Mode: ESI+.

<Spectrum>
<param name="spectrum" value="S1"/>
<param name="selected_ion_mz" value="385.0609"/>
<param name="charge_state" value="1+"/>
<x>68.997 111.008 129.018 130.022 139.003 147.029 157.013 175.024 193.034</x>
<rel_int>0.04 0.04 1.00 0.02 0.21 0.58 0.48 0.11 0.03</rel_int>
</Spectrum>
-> The ion is C12H17O14+. Likely class: Carboxylic acids and derivatives. Estimated probability 1.00. Observed at 61 s.
Fragment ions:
- 68.997 C3HO2+
- 111.008 C5H3O3+
- 129.018 C5H5O4+
- 147.029 C5H7O5+
- 157.013 C6H5O5+
- 175.024 C6H7O6+

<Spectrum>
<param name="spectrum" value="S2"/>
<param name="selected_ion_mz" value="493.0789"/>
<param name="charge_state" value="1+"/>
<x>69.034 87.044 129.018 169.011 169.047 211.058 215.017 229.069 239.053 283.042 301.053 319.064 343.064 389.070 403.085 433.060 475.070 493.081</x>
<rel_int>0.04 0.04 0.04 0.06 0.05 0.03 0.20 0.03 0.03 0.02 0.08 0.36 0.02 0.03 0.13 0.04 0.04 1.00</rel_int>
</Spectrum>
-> Likely formula C16H22O16 ([M+Na]+, ion C16H22NaO16+). Likely class: Carboxylic acids and derivatives. Estimated probability 0.99. Observed at 76 s.
Fragment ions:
- 69.034 C4H5O+
- 87.044 C4H7O2+
- 129.018 C5H5O4+
- 169.011 C5H6NaO5+
- 169.047 C6H10NaO4+
- 211.058 C8H12NaO5+
- 215.017 C6H8NaO7+
- 229.069 C8H14NaO6+
- 239.053 C9H12NaO6+
- 283.042 C10H12NaO8+
- 301.053 C10H14NaO9+
- 319.064 C10H16NaO10+
- 343.064 C12H16NaO10+
- 389.070 C13H18NaO12+
- 403.085 C14H20NaO12+
- 433.060 C14H18NaO14+
- 475.070 C16H20NaO15+
- 493.081 C16H22NaO16+ precursor
Possible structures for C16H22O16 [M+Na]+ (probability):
- O=C(O)CC(O)(CC(=O)OCC(O)C(O)COC(=O)CC(O)(CC(=O)O)C(=O)O)C(=O)O (in silico) 18%
- O=C(O)CC(O)(CC(=O)OCC(O)C(CO)OC(=O)CC(O)(CC(=O)O)C(=O)O)C(=O)O (in silico) 3%
- other 79%

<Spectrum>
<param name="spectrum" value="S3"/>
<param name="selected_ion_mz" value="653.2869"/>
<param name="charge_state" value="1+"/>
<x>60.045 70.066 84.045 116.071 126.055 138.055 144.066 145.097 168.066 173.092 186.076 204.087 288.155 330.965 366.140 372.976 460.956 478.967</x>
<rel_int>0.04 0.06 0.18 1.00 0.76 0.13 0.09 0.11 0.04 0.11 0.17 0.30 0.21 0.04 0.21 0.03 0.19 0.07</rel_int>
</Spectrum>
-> Likely formula C26H44N4O15 ([M+H]+, ion C26H45N4O15+). Likely class: Polypeptides. Estimated probability 0.95. Observed at 68 s.
Fragment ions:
- 60.045 C2H6NO+
- 70.066 C4H8N+
- 84.045 C4H6NO+
- 116.071 C5H10NO2+
- 126.055 C6H8NO2+
- 138.055 C7H8NO2+
- 144.066 C6H10NO3+
- 145.097 C6H13N2O2+
- 173.092 C7H13N2O3+
- 186.076 C8H12NO4+
- 204.087 C8H14NO5+
- 288.155 C12H22N3O5+
- 330.965 C4H3N4O14+
- 366.140 C14H24NO10+
Possible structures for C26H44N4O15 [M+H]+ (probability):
- CC(=O)NC1C(OC(C)C(N)C(=O)NC(C)C(=O)N2CCCC2C(=O)O)OC(CO)C(O)C1OC1OC(CO)C(O)C(O)C1O (in silico) 18%
- other 82%

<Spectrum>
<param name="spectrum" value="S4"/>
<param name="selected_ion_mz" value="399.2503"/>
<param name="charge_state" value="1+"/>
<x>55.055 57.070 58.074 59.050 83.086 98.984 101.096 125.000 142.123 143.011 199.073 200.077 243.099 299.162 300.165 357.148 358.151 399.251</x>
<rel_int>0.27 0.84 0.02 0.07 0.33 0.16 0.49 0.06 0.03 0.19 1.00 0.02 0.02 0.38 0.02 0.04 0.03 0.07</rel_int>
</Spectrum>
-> Tri(butoxyethyl)phosphate, CCCCOCCOP(=O)(OCCOCCCC)OCCOCCCC; C18H39O7P, [M+H]+. No standard was run. Likely class: Organic phosphoric acids and derivatives. Estimated probability 0.97. Observed at 3382 s.
Fragment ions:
- 55.055 C4H7+
- 57.070 C4H9+ (*CCCC)
- 59.050 C3H7O+
- 83.086 C6H11+
- 98.984 H4O4P+
- 101.096 C6H13O+ (*CCOCCCC)
- 125.000 C2H6O4P+
- 143.011 C2H8O5P+
- 199.073 C6H16O5P+
- 299.162 C12H28O6P+ (*OP(=O)(OCCOCCCC)OCCOCCCC)
- 399.251 C18H40O7P+ precursor
Possible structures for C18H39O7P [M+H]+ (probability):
- Tri(butoxyethyl)phosphate, CCCCOCCOP(=O)(OCCOCCCC)OCCOCCCC 97%
- other 3%

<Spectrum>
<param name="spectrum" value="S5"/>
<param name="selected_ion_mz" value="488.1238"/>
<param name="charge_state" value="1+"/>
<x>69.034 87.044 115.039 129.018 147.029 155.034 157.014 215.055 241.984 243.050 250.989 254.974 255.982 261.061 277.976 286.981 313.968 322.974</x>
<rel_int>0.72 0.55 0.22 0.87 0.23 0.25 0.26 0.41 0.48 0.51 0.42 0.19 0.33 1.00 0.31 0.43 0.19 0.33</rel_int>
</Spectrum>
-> Likely formula C16H22O16 ([M+NH4]+, ion C16H26NO16+). Likely class: Carboxylic acids and derivatives. This ion alone may not settle the call. Estimated probability 0.91. Observed at 80 s.
Fragment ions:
- 69.034 C4H5O+
- 87.044 C4H7O2+
- 115.039 C5H7O3+
- 129.018 C5H5O4+
- 147.029 C5H7O5+
- 155.034 C7H7O4+
- 157.014 C6H5O5+
- 215.055 C9H11O6+
- 243.050 C10H11O7+
- 250.989 C3H7O13+
- 261.061 C10H13O8+
- 322.974 C5H7O16+

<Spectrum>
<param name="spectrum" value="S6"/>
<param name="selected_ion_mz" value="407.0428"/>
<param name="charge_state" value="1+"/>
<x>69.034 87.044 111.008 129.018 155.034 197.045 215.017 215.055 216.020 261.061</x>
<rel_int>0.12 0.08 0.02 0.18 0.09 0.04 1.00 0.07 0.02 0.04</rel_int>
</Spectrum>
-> The ion is best explained as C18H15O9S+. Observed at 79 s.
Fragment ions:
- 69.034 C4H5O+
- 87.044 C4H7O2+
- 129.018 C5H5O4+
- 155.034 C7H7O4+
- 215.017 C12H7O2S+

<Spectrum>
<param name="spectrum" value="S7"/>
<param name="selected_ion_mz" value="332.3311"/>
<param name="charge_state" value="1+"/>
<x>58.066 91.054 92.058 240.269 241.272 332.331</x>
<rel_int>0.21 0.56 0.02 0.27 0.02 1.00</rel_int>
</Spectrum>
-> [M]+ of C23H42N: Benzyl-dimethyl-tetradecylammonium, CCCCCCCCCCCCCC[N+](C)(C)Cc1ccccc1, or an isomer much like it. Likely class: Benzene and substituted derivatives. Estimated probability 0.97. Observed at 3691 s.
Fragment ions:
- 58.066 C3H8N+
- 91.054 C7H7+
- 240.269 C16H34N+
- 332.331 C23H42N+ precursor
Possible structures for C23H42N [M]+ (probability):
- Benzyl-dimethyl-tetradecylammonium, CCCCCCCCCCCCCC[N+](C)(C)Cc1ccccc1 97%
- other 3%

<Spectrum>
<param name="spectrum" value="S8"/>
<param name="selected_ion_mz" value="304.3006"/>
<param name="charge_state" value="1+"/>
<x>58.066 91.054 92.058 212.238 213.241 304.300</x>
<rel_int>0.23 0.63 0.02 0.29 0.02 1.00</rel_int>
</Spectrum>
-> [M]+ of C21H38N: Benzododecinium, CCCCCCCCCCCC[N+](C)(C)Cc1ccccc1, or an isomer much like it. Likely class: Benzene and substituted derivatives. Estimated probability 0.97. Observed at 3456 s.
Fragment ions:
- 58.066 C3H8N+
- 91.054 C7H7+
- 212.238 C14H30N+
- 304.300 C21H38N+ precursor
Possible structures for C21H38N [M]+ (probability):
- Benzododecinium, CCCCCCCCCCCC[N+](C)(C)Cc1ccccc1 97%
- other 3%

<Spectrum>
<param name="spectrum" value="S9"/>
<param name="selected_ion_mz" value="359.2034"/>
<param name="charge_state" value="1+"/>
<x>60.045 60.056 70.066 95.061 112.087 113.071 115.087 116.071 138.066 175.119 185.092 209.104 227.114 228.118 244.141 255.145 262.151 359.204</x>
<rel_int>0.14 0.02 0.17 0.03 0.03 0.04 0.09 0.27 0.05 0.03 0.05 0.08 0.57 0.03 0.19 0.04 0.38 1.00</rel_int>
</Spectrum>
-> Likely formula C14H26N6O5 ([M+H]+, ion C14H27N6O5+). Likely class: Polypeptides. Estimated probability 0.98. Observed at 57 s.
Fragment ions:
- 60.045 C2H6NO+
- 70.066 C4H8N+
- 95.061 C5H7N2+
- 112.087 C5H10N3+
- 113.071 C5H9N2O+
- 115.087 C5H11N2O+
- 116.071 C5H10NO2+
- 138.066 C6H8N3O+
- 175.119 C6H15N4O2+
- 185.092 C8H13N2O3+
- 209.104 C9H13N4O2+
- 227.114 C9H15N4O3+
- 244.141 C9H18N5O3+
- 255.145 C11H19N4O3+
- 262.151 C9H20N5O4+
- 359.204 C14H27N6O5+ precursor
Possible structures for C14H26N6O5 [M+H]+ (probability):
- Ser-Arg-Pro, NC(N)=NCCCC(NC(=O)C(N)CO)C(=O)N1CCCC1C(=O)O 48%
- other 52%

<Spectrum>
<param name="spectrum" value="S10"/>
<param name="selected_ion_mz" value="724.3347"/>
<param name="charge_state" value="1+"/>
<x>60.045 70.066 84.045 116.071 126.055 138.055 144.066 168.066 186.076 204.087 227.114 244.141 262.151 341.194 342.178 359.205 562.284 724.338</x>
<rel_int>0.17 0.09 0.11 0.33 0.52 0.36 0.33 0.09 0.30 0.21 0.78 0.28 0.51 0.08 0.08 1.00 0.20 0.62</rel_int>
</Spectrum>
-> Likely formula C28H49N7O15 ([M+H]+, ion C28H50N7O15+). Estimated probability 0.94. Observed at 54 s.
Fragment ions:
- 60.045 C2H6NO+
- 70.066 C4H8N+
- 84.045 C4H6NO+
- 116.071 C5H10NO2+
- 126.055 C6H8NO2+
- 138.055 C7H8NO2+
- 144.066 C6H10NO3+
- 168.066 C8H10NO3+
- 186.076 C8H12NO4+
- 204.087 C8H14NO5+
- 227.114 C9H15N4O3+
- 244.141 C9H18N5O3+
- 262.151 C9H20N5O4+
- 341.194 C14H25N6O4+
- 342.178 C14H24N5O5+
- 359.205 C14H27N6O5+
- 562.284 C22H40N7O10+
- 724.338 C28H50N7O15+ precursor

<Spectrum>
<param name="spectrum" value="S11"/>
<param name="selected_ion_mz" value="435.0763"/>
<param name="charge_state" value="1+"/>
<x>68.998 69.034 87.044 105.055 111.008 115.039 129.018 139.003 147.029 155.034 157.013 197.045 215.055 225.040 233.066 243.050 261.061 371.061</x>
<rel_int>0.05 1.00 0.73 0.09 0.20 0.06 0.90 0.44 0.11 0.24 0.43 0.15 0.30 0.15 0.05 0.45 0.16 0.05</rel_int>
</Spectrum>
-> Best ion formula, uncertain: C16H19O14+. Likely class: Carboxylic acids and derivatives. Estimated probability 0.74. Observed at 85 s.
Fragment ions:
- 68.998 C3HO2+
- 69.034 C4H5O+
- 87.044 C4H7O2+
- 105.055 C4H9O3+
- 111.008 C5H3O3+
- 115.039 C5H7O3+
- 129.018 C5H5O4+
- 147.029 C5H7O5+
- 155.034 C7H7O4+
- 157.013 C6H5O5+
- 197.045 C9H9O5+
- 215.055 C9H11O6+
- 225.040 C10H9O6+
- 233.066 C9H13O7+
- 243.050 C10H11O7+
- 261.061 C10H13O8+
- 371.061 C15H15O11+

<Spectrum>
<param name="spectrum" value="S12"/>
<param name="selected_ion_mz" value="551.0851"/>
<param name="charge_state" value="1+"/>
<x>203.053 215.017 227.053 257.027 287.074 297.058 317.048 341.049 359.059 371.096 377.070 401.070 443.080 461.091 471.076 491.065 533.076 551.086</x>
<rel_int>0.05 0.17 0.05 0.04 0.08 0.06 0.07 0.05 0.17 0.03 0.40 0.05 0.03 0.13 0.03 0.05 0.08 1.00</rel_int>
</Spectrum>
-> Best ion formula, uncertain: C18H24NaO18+. Estimated probability 0.79. Observed at 74 s.
Fragment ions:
- 203.053 C6H12NaO6+
- 215.017 C6H8NaO7+
- 227.053 C8H12NaO6+
- 257.027 C8H10NaO8+
- 287.074 C10H16NaO8+
- 297.058 C11H14NaO8+
- 317.048 C10H14NaO10+
- 341.049 C12H14NaO10+
- 359.059 C12H16NaO11+
- 371.096 C14H20NaO10+
- 377.070 C12H18NaO12+
- 401.070 C14H18NaO12+
- 443.080 C16H20NaO13+
- 461.091 C16H22NaO14+
- 471.076 C17H20NaO14+
- 491.065 C16H20NaO16+
- 533.076 C18H22NaO17+
- 551.086 C18H24NaO18+ precursor

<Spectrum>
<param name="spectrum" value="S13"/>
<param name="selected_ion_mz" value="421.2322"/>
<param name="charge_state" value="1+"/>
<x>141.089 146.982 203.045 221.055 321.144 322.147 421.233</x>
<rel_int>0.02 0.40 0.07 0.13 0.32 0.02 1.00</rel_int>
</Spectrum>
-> Likely formula C18H39O7P ([M+Na]+, ion C18H39NaO7P+). Likely class: Organic phosphoric acids and derivatives. Estimated probability 1.00. Observed at 3381 s.
Fragment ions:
- 141.089 C6H14NaO2+
- 146.982 C2H5NaO4P+
- 203.045 C6H13NaO4P+
- 221.055 C6H15NaO5P+
- 321.144 C12H27NaO6P+
- 421.233 C18H39NaO7P+ precursor
Possible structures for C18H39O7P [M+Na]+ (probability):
- Tri(butoxyethyl)phosphate, CCCCOCCOP(=O)(OCCOCCCC)OCCOCCCC 17%
- other 83%

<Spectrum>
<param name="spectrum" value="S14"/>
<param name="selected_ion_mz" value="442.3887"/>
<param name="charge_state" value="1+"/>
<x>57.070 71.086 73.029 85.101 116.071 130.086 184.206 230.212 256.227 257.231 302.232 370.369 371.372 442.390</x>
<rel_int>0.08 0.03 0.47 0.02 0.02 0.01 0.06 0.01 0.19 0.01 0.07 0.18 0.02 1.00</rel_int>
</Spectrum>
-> The ion is C26H52NO4+. Estimated probability 0.90. Observed at 3744 s.
Fragment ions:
- 57.070 C4H9+
- 71.086 C5H11+
- 73.029 C3H5O2+
- 85.101 C6H13+
- 116.071 C5H10NO2+
- 184.206 C12H26N+
- 256.227 C15H30NO2+
- 302.232 C16H32NO4+
- 370.369 C23H48NO2+
- 442.390 C26H52NO4+ precursor

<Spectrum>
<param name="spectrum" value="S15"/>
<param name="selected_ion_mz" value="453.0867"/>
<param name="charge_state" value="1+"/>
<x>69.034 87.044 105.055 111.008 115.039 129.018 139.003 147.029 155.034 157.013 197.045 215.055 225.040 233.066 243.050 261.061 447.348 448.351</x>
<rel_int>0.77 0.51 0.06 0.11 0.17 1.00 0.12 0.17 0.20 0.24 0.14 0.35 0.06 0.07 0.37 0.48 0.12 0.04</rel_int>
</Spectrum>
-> Best ion formula, uncertain: C16H21O15+. Estimated probability 0.81. Observed at 78 s.
Fragment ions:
- 69.034 C4H5O+
- 87.044 C4H7O2+
- 105.055 C4H9O3+
- 111.008 C5H3O3+
- 115.039 C5H7O3+
- 129.018 C5H5O4+
- 147.029 C5H7O5+
- 155.034 C7H7O4+
- 157.013 C6H5O5+
- 197.045 C9H9O5+
- 215.055 C9H11O6+
- 225.040 C10H9O6+
- 233.066 C9H13O7+
- 243.050 C10H11O7+
- 261.061 C10H13O8+

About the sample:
Organism or sample type: Micrurus mipartitus multifasciatus
MS platform: Q Exactive
Preparation in this study: Venom analysed by top-down LC-MS/MS on a Q Exactive, either native or after disulfide reduction.
Sample: treatment: native (no reduction); material: venom
Dataset: Micrurus Top-down Venom Proteomics
Keywords: Micrurus, Snake Venom, Top-down Proteomics, Top-down Venomics
Repository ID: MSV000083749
